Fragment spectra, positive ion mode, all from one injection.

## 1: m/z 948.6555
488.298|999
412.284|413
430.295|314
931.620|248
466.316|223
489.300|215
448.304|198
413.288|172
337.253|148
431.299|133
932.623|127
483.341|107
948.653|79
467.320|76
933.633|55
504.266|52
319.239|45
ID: Composition C52H90N3O12+; not identified further. Another ion of the same compound would help confirm this. Confidence 0.97. Retention time: 339 s.
Assigned peaks: 948.653 = C52H90N3O12+ (precursor) | 932.623 = C51H86N3O12+ | 931.620 = C52H87N2O12+ | 337.253 = C24H33O+

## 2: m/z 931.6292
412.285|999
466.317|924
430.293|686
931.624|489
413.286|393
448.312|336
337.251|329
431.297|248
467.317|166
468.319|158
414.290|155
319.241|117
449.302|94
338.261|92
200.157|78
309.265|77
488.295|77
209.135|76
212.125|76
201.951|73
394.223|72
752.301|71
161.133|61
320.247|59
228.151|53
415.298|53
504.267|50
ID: Composition C52H87N2O12+; not identified further. Class: Steroids and steroid derivatives. Confidence 1.00. Retention time: 340 s.
Assigned peaks: 931.624 = C52H87N2O12+ (precursor) | 504.267 = C38H34N+ | 488.295 = C35H38NO+ | 466.317 = C26H44NO6+ | 430.293 = C26H40NO4+ | 412.285 = C26H38NO3+ | 394.223 = C21H32NO6+ | 209.135 = C16H17+ | 161.133 = C12H17+

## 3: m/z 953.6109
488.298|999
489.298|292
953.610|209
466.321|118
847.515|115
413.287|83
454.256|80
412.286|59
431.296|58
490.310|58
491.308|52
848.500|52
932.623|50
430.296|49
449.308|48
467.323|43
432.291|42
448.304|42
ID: Composition C52H86N2NaO12+; not identified further. Class: Steroids and steroid derivatives. Confidence 1.00. Retention time: 341 s.

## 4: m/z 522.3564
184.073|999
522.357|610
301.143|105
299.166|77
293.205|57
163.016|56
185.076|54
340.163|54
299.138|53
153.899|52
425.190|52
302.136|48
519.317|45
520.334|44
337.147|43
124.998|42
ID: Composition C26H53NO7P+; not identified further. Class: Glycerophospholipids. Confidence 0.99. Retention time: 456 s.
Assigned peaks: 522.357 = C26H53NO7P+ (precursor) | 302.136 = C10H25NO7P+ | 301.143 = C11H26O7P+

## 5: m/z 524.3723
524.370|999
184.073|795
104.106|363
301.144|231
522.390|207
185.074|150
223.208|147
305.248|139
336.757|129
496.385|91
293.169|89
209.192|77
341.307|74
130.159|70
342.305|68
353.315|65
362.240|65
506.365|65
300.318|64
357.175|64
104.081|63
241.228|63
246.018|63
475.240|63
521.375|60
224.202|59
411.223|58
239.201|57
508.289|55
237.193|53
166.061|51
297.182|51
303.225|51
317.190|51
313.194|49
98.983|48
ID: Composition C26H55NO7P+; not identified further. Class: Glycerophospholipids. Confidence 0.96. Retention time: 492 s.
Assigned peaks: 524.370 = C26H55NO7P+ (precursor) | 506.365 = C26H53NO6P+ | 341.307 = C21H41O3+ | 301.144 = C11H26O7P+ | 297.182 = C13H30O5P+ | 239.201 = C15H27O2+ | 224.202 = C14H26NO+ | 223.208 = C15H27O+ | 209.192 = C14H25O+ | 130.159 = C8H20N+ | 104.106 = C5H14NO+ | 98.983 = H4O4P+

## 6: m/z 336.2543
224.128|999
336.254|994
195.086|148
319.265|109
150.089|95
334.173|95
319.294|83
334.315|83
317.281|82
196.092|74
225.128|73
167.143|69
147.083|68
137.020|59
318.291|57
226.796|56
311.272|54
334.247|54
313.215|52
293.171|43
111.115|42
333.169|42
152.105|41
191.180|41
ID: Composition C20H34NO3+; not identified further. Confidence 0.98. Retention time: 537 s.
Assigned peaks: 336.254 = C20H34NO3+ (precursor) | 224.128 = C12H18NO3+ | 191.180 = C14H23+ | 167.143 = C11H19O+

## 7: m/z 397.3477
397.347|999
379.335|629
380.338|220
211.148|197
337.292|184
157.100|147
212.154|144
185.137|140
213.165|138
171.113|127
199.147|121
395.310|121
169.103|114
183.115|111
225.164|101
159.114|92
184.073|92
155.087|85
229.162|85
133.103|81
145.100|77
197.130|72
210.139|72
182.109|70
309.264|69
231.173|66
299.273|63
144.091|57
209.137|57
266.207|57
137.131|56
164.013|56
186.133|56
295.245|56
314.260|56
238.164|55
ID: Composition C28H45O+; not identified further. Confidence 0.96. Retention time: 624 s.
Assigned peaks: 397.347 = C28H45O+ (precursor) | 379.335 = C28H43+ | 337.292 = C25H37+ | 299.273 = C22H35+ | 295.245 = C22H31+ | 231.173 = C16H23O+ | 225.164 = C17H21+ | 213.165 = C16H21+ | 211.148 = C16H19+ | 199.147 = C15H19+ | 197.130 = C15H17+ | 183.115 = C14H15+ | 169.103 = C13H13+ | 157.100 = C12H13+ | 155.087 = C12H11+ | 145.100 = C11H13+ | 137.131 = C10H17+

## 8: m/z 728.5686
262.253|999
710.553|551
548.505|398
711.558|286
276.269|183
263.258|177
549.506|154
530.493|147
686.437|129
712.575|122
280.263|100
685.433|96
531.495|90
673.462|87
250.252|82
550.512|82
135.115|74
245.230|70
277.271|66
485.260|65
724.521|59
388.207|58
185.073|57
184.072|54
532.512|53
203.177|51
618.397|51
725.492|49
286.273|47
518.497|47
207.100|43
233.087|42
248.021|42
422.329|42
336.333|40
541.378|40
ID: C41H78NO9+; most likely C41H77NO9 as [M+H]+. No structure assigned. Class: Sphingolipids. Confidence 0.94. Retention time: 672 s.
Assigned peaks: 710.553 = C41H76NO8+ | 548.505 = C35H66NO3+ | 541.378 = C30H53O8+ | 532.512 = C35H66NO2+ | 530.493 = C35H64NO2+ | 518.497 = C34H64NO2+ | 422.329 = C25H44NO4+ | 286.273 = C17H36NO2+ | 280.263 = C18H34NO+ | 276.269 = C19H34N+ | 262.253 = C18H32N+ | 250.252 = C17H32N+ | 207.100 = C12H15O3+ | 135.115 = C10H15+

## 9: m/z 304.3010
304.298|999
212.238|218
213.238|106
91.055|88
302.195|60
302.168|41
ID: Composition C21H38N+; not identified further. Class: Benzene and substituted derivatives. Confidence 1.00. Retention time: 790 s.
Assigned peaks: 304.298 = C21H38N+ (precursor) | 212.238 = C14H30N+ | 91.055 = C7H7+

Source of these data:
Source: Cyanobacteria
MS platform: maXis
Preparation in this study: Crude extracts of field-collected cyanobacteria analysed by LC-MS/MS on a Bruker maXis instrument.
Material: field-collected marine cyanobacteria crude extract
Method: maXis LC-MS/MS
Project: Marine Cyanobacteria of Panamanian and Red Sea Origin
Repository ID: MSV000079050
